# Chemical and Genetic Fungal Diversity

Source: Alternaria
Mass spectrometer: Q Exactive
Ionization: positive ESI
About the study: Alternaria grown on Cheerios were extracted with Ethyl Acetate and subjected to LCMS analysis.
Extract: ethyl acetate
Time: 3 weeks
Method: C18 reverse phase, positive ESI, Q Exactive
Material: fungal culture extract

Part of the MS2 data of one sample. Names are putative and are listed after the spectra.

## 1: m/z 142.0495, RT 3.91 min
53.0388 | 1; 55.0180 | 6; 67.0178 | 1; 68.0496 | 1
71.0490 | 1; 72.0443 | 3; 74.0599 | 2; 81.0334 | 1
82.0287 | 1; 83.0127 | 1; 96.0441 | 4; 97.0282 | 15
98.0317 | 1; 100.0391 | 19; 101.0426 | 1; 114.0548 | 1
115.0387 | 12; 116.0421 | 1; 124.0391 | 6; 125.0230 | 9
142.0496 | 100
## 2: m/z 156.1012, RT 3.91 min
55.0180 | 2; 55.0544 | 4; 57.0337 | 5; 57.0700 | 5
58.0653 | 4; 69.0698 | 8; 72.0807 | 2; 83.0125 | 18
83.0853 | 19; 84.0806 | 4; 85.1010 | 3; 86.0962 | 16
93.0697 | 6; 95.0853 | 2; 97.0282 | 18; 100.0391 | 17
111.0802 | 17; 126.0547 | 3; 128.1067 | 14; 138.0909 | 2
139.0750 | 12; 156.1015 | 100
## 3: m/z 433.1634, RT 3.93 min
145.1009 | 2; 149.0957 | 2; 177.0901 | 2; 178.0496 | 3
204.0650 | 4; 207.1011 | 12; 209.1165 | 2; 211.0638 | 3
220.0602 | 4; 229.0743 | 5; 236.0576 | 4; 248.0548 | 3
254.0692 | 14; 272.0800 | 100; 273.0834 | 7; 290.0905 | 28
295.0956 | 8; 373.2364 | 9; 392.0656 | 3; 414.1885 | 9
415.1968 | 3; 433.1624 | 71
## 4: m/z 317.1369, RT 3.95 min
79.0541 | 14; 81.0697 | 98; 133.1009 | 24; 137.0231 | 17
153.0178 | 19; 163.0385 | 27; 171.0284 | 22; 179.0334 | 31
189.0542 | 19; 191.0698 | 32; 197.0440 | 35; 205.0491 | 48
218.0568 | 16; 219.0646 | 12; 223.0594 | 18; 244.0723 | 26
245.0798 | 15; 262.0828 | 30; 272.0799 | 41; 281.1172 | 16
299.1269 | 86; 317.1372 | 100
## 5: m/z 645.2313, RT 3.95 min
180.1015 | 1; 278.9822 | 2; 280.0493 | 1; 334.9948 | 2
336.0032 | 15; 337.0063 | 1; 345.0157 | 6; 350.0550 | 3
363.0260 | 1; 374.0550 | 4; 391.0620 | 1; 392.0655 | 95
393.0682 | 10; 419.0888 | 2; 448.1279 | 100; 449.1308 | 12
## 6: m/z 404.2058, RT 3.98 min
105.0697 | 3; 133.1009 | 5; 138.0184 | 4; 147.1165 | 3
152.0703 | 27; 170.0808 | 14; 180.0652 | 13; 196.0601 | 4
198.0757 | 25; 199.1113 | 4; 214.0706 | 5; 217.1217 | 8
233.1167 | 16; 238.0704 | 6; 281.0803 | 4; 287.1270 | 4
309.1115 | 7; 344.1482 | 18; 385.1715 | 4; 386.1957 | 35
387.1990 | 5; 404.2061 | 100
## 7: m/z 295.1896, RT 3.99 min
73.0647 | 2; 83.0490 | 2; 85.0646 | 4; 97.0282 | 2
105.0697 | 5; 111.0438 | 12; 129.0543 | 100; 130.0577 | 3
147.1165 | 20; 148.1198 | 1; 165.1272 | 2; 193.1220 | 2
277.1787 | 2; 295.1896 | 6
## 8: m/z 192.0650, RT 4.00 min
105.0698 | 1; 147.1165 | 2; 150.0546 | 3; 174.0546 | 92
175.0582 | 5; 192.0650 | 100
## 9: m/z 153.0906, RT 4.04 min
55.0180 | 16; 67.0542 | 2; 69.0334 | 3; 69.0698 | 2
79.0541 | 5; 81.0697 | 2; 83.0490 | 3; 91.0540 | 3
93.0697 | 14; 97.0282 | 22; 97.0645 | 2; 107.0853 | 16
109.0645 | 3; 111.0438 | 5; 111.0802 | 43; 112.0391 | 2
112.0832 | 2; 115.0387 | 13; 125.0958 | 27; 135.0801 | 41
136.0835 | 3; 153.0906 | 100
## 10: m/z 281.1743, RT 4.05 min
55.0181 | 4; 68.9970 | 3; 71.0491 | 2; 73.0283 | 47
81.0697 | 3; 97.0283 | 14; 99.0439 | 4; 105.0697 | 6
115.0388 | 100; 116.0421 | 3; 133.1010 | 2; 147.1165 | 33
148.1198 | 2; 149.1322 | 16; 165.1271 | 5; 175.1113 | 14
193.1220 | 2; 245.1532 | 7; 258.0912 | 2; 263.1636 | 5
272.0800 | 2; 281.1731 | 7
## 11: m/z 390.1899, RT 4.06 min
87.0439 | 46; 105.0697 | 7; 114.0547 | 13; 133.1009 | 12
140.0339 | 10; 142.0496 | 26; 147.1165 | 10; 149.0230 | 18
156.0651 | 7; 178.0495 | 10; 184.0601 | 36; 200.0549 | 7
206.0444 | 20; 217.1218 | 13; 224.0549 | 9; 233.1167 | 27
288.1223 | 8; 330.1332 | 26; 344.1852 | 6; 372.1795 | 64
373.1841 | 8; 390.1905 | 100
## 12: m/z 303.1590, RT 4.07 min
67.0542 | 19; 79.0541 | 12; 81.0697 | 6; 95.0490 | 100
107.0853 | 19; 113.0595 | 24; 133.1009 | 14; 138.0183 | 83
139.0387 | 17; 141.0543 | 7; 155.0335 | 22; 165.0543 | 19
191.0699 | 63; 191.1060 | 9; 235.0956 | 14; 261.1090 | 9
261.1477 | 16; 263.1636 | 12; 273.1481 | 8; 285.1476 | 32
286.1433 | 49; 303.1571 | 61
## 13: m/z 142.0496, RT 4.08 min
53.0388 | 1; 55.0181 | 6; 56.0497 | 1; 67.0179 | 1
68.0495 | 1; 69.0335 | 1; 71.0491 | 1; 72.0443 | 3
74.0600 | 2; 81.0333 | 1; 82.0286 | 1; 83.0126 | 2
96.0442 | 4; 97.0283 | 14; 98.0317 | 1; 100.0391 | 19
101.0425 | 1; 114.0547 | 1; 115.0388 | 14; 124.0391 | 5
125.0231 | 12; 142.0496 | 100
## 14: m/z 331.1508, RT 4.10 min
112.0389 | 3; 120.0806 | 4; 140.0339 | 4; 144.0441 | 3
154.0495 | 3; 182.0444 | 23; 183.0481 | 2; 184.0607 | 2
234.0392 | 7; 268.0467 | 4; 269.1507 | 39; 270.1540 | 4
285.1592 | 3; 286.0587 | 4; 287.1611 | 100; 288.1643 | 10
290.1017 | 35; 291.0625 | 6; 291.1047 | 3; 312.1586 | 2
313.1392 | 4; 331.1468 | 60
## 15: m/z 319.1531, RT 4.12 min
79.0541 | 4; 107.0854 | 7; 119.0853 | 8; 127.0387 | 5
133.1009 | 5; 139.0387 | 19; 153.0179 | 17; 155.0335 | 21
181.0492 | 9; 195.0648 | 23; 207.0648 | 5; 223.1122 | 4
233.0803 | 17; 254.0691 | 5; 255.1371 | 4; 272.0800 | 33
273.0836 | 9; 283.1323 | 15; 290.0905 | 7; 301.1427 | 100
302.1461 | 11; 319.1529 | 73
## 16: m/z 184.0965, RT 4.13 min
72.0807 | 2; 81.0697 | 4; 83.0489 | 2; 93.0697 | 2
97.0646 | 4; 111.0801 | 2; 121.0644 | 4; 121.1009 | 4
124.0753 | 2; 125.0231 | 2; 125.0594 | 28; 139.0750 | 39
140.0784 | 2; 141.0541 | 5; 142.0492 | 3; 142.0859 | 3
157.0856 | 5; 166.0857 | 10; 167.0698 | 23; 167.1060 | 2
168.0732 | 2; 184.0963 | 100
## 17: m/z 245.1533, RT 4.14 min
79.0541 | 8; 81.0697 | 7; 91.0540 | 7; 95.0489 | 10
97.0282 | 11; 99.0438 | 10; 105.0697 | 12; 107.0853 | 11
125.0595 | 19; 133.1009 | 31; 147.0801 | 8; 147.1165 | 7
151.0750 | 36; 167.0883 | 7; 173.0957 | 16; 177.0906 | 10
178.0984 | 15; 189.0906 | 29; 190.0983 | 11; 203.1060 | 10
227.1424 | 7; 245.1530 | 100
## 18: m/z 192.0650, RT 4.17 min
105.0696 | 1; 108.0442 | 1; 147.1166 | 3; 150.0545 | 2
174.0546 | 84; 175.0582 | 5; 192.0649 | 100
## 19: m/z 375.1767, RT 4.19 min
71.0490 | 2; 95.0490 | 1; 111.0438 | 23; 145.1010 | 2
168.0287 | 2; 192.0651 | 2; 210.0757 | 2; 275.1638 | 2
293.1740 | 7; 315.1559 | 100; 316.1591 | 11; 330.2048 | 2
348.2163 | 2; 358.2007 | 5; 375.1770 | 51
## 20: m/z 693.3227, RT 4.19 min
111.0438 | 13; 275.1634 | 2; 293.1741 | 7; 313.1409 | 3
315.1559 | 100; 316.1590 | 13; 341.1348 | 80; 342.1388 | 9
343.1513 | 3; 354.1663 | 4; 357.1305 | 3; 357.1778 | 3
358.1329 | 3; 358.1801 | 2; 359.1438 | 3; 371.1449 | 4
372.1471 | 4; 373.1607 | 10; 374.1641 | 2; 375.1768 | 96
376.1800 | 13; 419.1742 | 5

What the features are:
1 (142.0495): Likely formula C6H7NO3 ([M+H]+, ion C6H8NO3+).
Structure candidates for C6H7NO3 [M+H]+, most likely first: azepane-2,4,5-trione, O=C1CC(=O)C(=O)CCN1: 6%; 4-acetyl-3-hydroxy-1,2-dihydropyrrol-5-one, CC(=O)C1=C(O)CNC1=O: 4%; 4-hydroxy-6-oxo-2,3-dihydro-1H-pyridine-5-carbaldehyde, O=CC1=C(O)CCNC1=O: 3%; 3-acetyl-4-hydroxy-1,2-dihydropyrrol-5-one, CC(=O)C1=C(O)C(=O)NC1: 3%; none of these: 84%
Peaks: m/z 53.0388 C4H5+ (loss of C2H3NO3); m/z 55.0180 C3H3O+ (loss of C3H5NO2); m/z 67.0178 C4H3O+ (loss of C2H5NO2); m/z 72.0443 C3H6NO+ (loss of C3H2O2); m/z 81.0334 C5H5O+ (loss of CH3NO2); m/z 83.0127 C4H3O2+ (loss of C2H5NO); m/z 96.0441 C5H6NO+ (loss of CH2O2); m/z 97.0282 C5H5O2+ (loss of CH3NO); m/z 100.0391 C4H6NO2+ (loss of C2H2O); m/z 114.0548 C5H8NO2+ (loss of CO); m/z 115.0387 C5H7O3+ (loss of HCN); m/z 124.0391 C6H6NO2+ (loss of H2O); m/z 125.0230 C6H5O3+ (loss of NH3); m/z 142.0496 C6H8NO3+ precursor
2 (156.1012): Likely formula C8H13NO2 ([M+H]+, ion C8H14NO2+).
Structure candidates for C8H13NO2 [M+H]+, most likely first: 2-butan-2-yl-3-hydroxy-1,2-dihydropyrrol-5-one, CCC(C)C1NC(=O)C=C1O: 9%; 3-hydroxy-2-(2-methylpropyl)-1,2-dihydropyrrol-5-one, CC(C)CC1NC(=O)C=C1O: 4%; none of these: 87%
Peaks: m/z 55.0180 C3H3O+ (loss of C5H11NO); m/z 55.0544 C4H7+ (loss of C4H7NO2); m/z 57.0337 C3H5O+ (loss of C5H9NO); m/z 57.0700 C4H9+ (loss of C4H5NO2); m/z 58.0653 C3H8N+ (loss of C5H6O2); m/z 69.0698 C5H9+ (loss of C3H5NO2); m/z 72.0807 C4H10N+ (loss of C4H4O2); m/z 83.0125 C4H3O2+ (loss of C4H11N); m/z 83.0853 C6H11+ (loss of C2H3NO2); m/z 84.0806 C5H10N+ (loss of C3H4O2); m/z 85.1010 C6H13+ (loss of C2HNO2); m/z 86.0962 C5H12N+ (loss of C3H2O2); m/z 93.0697 C7H9+ (loss of CH5NO2); m/z 95.0853 C7H11+ (loss of CH3NO2); m/z 97.0282 C5H5O2+ (loss of C3H9N); m/z 100.0391 C4H6NO2+ (loss of C4H8); m/z 111.0802 C7H11O+ (loss of CH3NO); m/z 126.0547 C6H8NO2+ (loss of C2H6); m/z 128.1067 C7H14NO+ (loss of CO); m/z 138.0909 C8H12NO+ (loss of H2O); m/z 139.0750 C8H11O2+ (loss of NH3); m/z 156.1015 C8H14NO2+ precursor
3 (433.1634): No confident match or formula.
4 (317.1369): Tentative composition C18H21O5+.
Peaks: m/z 79.0541 C6H7+; m/z 81.0697 C6H9+; m/z 133.1009 C10H13+ (loss of C8H8O5); m/z 137.0231 C7H5O3+ (loss of C11H16O2); m/z 153.0178 C7H5O4+ (loss of C11H16O); m/z 163.0385 C9H7O3+ (loss of C9H14O2); m/z 171.0284 C7H7O5+ (loss of C11H14); m/z 179.0334 C9H7O4+ (loss of C9H14O); m/z 189.0542 C11H9O3+ (loss of C7H12O2); m/z 191.0698 C11H11O3+ (loss of C7H10O2); m/z 197.0440 C9H9O5+ (loss of C9H12); m/z 205.0491 C11H9O4+ (loss of C7H12O); m/z 218.0568 C12H10O4+•; m/z 219.0646 C12H11O4+ (loss of C6H10O); m/z 223.0594 C11H11O5+ (loss of C7H10); m/z 244.0723 C14H12O4+•; m/z 245.0798 C14H13O4+ (loss of C4H8O); m/z 262.0828 C14H14O5+•; m/z 281.1172 C18H17O3+ (loss of 2 H2O); m/z 299.1269 C18H19O4+ (loss of H2O); m/z 317.1372 C18H21O5+ precursor
5 (645.2313): Unassigned.
6 (404.2058): Likely formula C22H29NO6 ([M+H]+, ion C22H30NO6+).
Peaks: m/z 105.0697 C8H9+; m/z 133.1009 C10H13+; m/z 138.0184 C6H4NO3+; m/z 147.1165 C11H15+; m/z 152.0703 C8H10NO2+; m/z 170.0808 C8H12NO3+; m/z 180.0652 C9H10NO3+; m/z 196.0601 C9H10NO4+; m/z 198.0757 C9H12NO4+; m/z 199.1113 C14H15O+; m/z 214.0706 C9H12NO5+ (loss of C13H18O); m/z 217.1217 C14H17O2+ (loss of C8H13NO4); m/z 233.1167 C14H17O3+ (loss of C8H13NO3); m/z 238.0704 C11H12NO5+ (loss of C11H18O); m/z 287.1270 C17H19O4+ (loss of C5H11NO2); m/z 309.1115 C19H17O4+ (loss of C3H13NO2); m/z 344.1482 C19H22NO5+ (loss of C3H8O); m/z 386.1957 C22H28NO5+ (loss of H2O); m/z 404.2061 C22H30NO6+ precursor
7 (295.1896): Likely formula C17H26O4 ([M+H]+, ion C17H27O4+).
Peaks: m/z 85.0646 C5H9O+; m/z 105.0697 C8H9+ (loss of C9H18O4); m/z 111.0438 C6H7O2+ (loss of C11H20O2); m/z 129.0543 C6H9O3+ (loss of C11H18O); m/z 147.1165 C11H15+ (loss of C6H12O4); m/z 295.1896 C17H27O4+ precursor
8 (192.0650): Ion formula C10H10NO3+; adduct and structure open.
Peaks: m/z 174.0546 C10H8NO2+ (loss of H2O); m/z 192.0650 C10H10NO3+ precursor
9 (153.0906): Ion formula C9H13O2+; adduct and structure open.
Peaks: m/z 55.0180 C3H3O+ (loss of C6H10O); m/z 67.0542 C5H7+ (loss of C4H6O2); m/z 69.0334 C4H5O+ (loss of C5H8O); m/z 69.0698 C5H9+ (loss of C4H4O2); m/z 79.0541 C6H7+ (loss of C3H6O2); m/z 81.0697 C6H9+ (loss of C3H4O2); m/z 83.0490 C5H7O+ (loss of C4H6O); m/z 91.0540 C7H7+ (loss of C2H6O2); m/z 93.0697 C7H9+ (loss of C2H4O2); m/z 97.0282 C5H5O2+ (loss of C4H8); m/z 97.0645 C6H9O+ (loss of C3H4O); m/z 107.0853 C8H11+ (loss of CH2O2); m/z 109.0645 C7H9O+ (loss of C2H4O); m/z 111.0438 C6H7O2+ (loss of C3H6); m/z 111.0802 C7H11O+ (loss of C2H2O); m/z 125.0958 C8H13O+ (loss of CO); m/z 135.0801 C9H11O+ (loss of H2O); m/z 153.0906 C9H13O2+ precursor
10 (281.1743): Ion formula C16H25O4+; adduct and structure open.
Peaks: m/z 73.0283 C3H5O2+; m/z 97.0283 C5H5O2+ (loss of C11H20O2); m/z 105.0697 C8H9+ (loss of C8H16O4); m/z 115.0388 C5H7O3+ (loss of C11H18O); m/z 147.1165 C11H15+ (loss of C5H10O4); m/z 149.1322 C11H17+ (loss of C5H8O4); m/z 165.1271 C11H17O+ (loss of C5H8O3); m/z 175.1113 C12H15O+ (loss of C4H10O3); m/z 245.1532 C16H21O2+ (loss of 2 H2O); m/z 263.1636 C16H23O3+ (loss of H2O); m/z 281.1731 C16H25O4+ precursor
11 (390.1899): Likely formula C21H27NO6 ([M+H]+, ion C21H28NO6+).
Peaks: m/z 87.0439 C4H7O2+; m/z 105.0697 C8H9+; m/z 114.0547 C5H8NO2+; m/z 133.1009 C10H13+; m/z 140.0339 C6H6NO3+; m/z 142.0496 C6H8NO3+; m/z 147.1165 C11H15+; m/z 149.0230 C8H5O3+; m/z 156.0651 C7H10NO3+; m/z 178.0495 C9H8NO3+; m/z 184.0601 C8H10NO4+; m/z 200.0549 C8H10NO5+ (loss of C13H18O); m/z 206.0444 C10H8NO4+ (loss of C11H20O2); m/z 217.1218 C14H17O2+ (loss of C7H11NO4); m/z 224.0549 C10H10NO5+ (loss of C11H18O); m/z 233.1167 C14H17O3+ (loss of C7H11NO3); m/z 288.1223 C16H18NO4+ (loss of C5H10O2); m/z 330.1332 C18H20NO5+ (loss of C3H8O); m/z 344.1852 C20H26NO4+ (loss of CH2O2); m/z 372.1795 C21H26NO5+ (loss of H2O); m/z 390.1905 C21H28NO6+ precursor
12 (303.1590): Ion formula C18H23O4+; adduct and structure open.
Peaks: m/z 67.0542 C5H7+; m/z 79.0541 C6H7+; m/z 81.0697 C6H9+; m/z 95.0490 C6H7O+; m/z 107.0853 C8H11+ (loss of C10H12O4); m/z 113.0595 C6H9O2+ (loss of C12H14O2); m/z 133.1009 C10H13+ (loss of C8H10O4); m/z 139.0387 C7H7O3+ (loss of C11H16O); m/z 141.0543 C7H9O3+ (loss of C11H14O); m/z 155.0335 C7H7O4+ (loss of C11H16); m/z 165.0543 C9H9O3+ (loss of C9H14O); m/z 191.0699 C11H11O3+ (loss of C7H12O); m/z 191.1060 C12H15O2+ (loss of C6H8O2); m/z 235.0956 C13H15O4+ (loss of C5H8); m/z 261.1477 C16H21O3+ (loss of C2H2O); m/z 273.1481 C17H21O3+ (loss of CH2O); m/z 285.1476 C18H21O3+ (loss of H2O); m/z 303.1571 C18H23O4+ precursor
13 (142.0496): Ion formula C6H8NO3+; adduct and structure open.
Peaks: m/z 55.0181 C3H3O+ (loss of C3H5NO2); m/z 71.0491 C4H7O+ (loss of C2HNO2); m/z 72.0443 C3H6NO+ (loss of C3H2O2); m/z 81.0333 C5H5O+ (loss of CH3NO2); m/z 83.0126 C4H3O2+ (loss of C2H5NO); m/z 96.0442 C5H6NO+ (loss of CH2O2); m/z 97.0283 C5H5O2+ (loss of CH3NO); m/z 100.0391 C4H6NO2+ (loss of C2H2O); m/z 114.0547 C5H8NO2+ (loss of CO); m/z 115.0388 C5H7O3+ (loss of HCN); m/z 124.0391 C6H6NO2+ (loss of H2O); m/z 125.0231 C6H5O3+ (loss of NH3); m/z 142.0496 C6H8NO3+ precursor
14 (331.1508): Not annotated.
15 (319.1531): Likely formula C18H22O5 ([M+H]+, ion C18H23O5+). Class: Pyrans.
Structure candidates for C18H22O5 [M+H]+, most likely first: Nigrosporapyrone A, COc1cc(C2C(C)C=CC3C(O)CCCC32)oc(=O)c1C=O: 13%; COc1cc(C2(O)C(C)C=CC3CCCCC32)oc(=O)c1C=O (in silico): 3%; none of these: 84%
Peaks: m/z 79.0541 C6H7+; m/z 107.0854 C8H11+; m/z 119.0853 C9H11+; m/z 127.0387 C6H7O3+ (loss of C12H16O2); m/z 133.1009 C10H13+ (loss of C8H10O5); m/z 139.0387 C7H7O3+ (loss of C11H16O2); m/z 153.0179 C7H5O4+ (loss of C11H18O); m/z 155.0335 C7H7O4+ (loss of C11H16O); m/z 181.0492 C9H9O4+ (loss of C9H14O); m/z 195.0648 C10H11O4+ (loss of C8H12O); m/z 207.0648 C11H11O4+ (loss of C7H12O); m/z 223.1122 C16H15O+ (loss of C2H8O4); m/z 233.0803 C13H13O4+ (loss of C5H10O); m/z 283.1323 C18H19O3+ (loss of 2 H2O); m/z 301.1427 C18H21O4+ (loss of H2O); m/z 319.1529 C18H23O5+ precursor
16 (184.0965): Likely formula C9H13NO3 ([M+H]+, ion C9H14NO3+).
Structure candidates for C9H13NO3 [M+H]+, most likely first: 3-Aipta, CC(=O)C1=C(O)C(C(C)C)NC1=O: 15%; none of these: 85%
Peaks: m/z 72.0807 C4H10N+ (loss of C5H4O3); m/z 81.0697 C6H9+ (loss of C3H5NO3); m/z 83.0489 C5H7O+ (loss of C4H7NO2); m/z 93.0697 C7H9+ (loss of C2H5NO3); m/z 97.0646 C6H9O+ (loss of C3H5NO2); m/z 111.0801 C7H11O+ (loss of C2H3NO2); m/z 121.0644 C8H9O+ (loss of CH5NO2); m/z 124.0753 C7H10NO+ (loss of C2H4O2); m/z 125.0231 C6H5O3+ (loss of C3H9N); m/z 125.0594 C7H9O2+ (loss of C2H5NO); m/z 139.0750 C8H11O2+ (loss of CH3NO); m/z 141.0541 C7H9O3+ (loss of C2H5N); m/z 142.0492 C6H8NO3+ (loss of C3H6); m/z 142.0859 C7H12NO2+ (loss of C2H2O); m/z 157.0856 C8H13O3+ (loss of HCN); m/z 166.0857 C9H12NO2+ (loss of H2O); m/z 167.0698 C9H11O3+ (loss of NH3); m/z 184.0963 C9H14NO3+ precursor
17 (245.1533): Ion formula C16H21O2+; adduct and structure open.
Peaks: m/z 79.0541 C6H7+ (loss of C10H14O2); m/z 81.0697 C6H9+ (loss of C10H12O2); m/z 91.0540 C7H7+ (loss of C9H14O2); m/z 95.0489 C6H7O+ (loss of C10H14O); m/z 97.0282 C5H5O2+ (loss of C11H16); m/z 99.0438 C5H7O2+ (loss of C11H14); m/z 105.0697 C8H9+ (loss of C8H12O2); m/z 107.0853 C8H11+ (loss of C8H10O2); m/z 125.0595 C7H9O2+ (loss of C9H12); m/z 133.1009 C10H13+ (loss of C6H8O2); m/z 147.0801 C10H11O+ (loss of C6H10O); m/z 147.1165 C11H15+ (loss of C5H6O2); m/z 151.0750 C9H11O2+ (loss of C7H10); m/z 173.0957 C12H13O+ (loss of C4H8O); m/z 177.0906 C11H13O2+ (loss of C5H8); m/z 178.0984 C11H14O2+•; m/z 189.0906 C12H13O2+ (loss of C4H8); m/z 190.0983 C12H14O2+•; m/z 203.1060 C13H15O2+ (loss of C3H6); m/z 227.1424 C16H19O+ (loss of H2O); m/z 245.1530 C16H21O2+ precursor
18 (192.0650): Ion formula C10H10NO3+; adduct and structure open.
Peaks: m/z 174.0546 C10H8NO2+ (loss of H2O); m/z 192.0649 C10H10NO3+ precursor
19 (375.1767): Likely formula C19H28O6 ([M+Na]+, ion C19H28NaO6+).
Structure candidates for C19H28O6 [M+Na]+, most likely first: CC(=O)OCC12OC3C=C(C)C(O)CC3(C)C1(C)CCC2OC(C)=O: 8%; C=CC(C)C(=O)C=C(CCC(=C)COC(C)=O)C(C)(O)COC(C)=O: 3%; none of these: 89%
Peaks: m/z 111.0438 C6H7O2+; m/z 293.1740 C17H25O4+ (loss of C2H3NaO2); m/z 315.1559 C17H24NaO4+ (loss of C2H4O2); m/z 375.1770 C19H28NaO6+ precursor
20 (693.3227): Unknown.
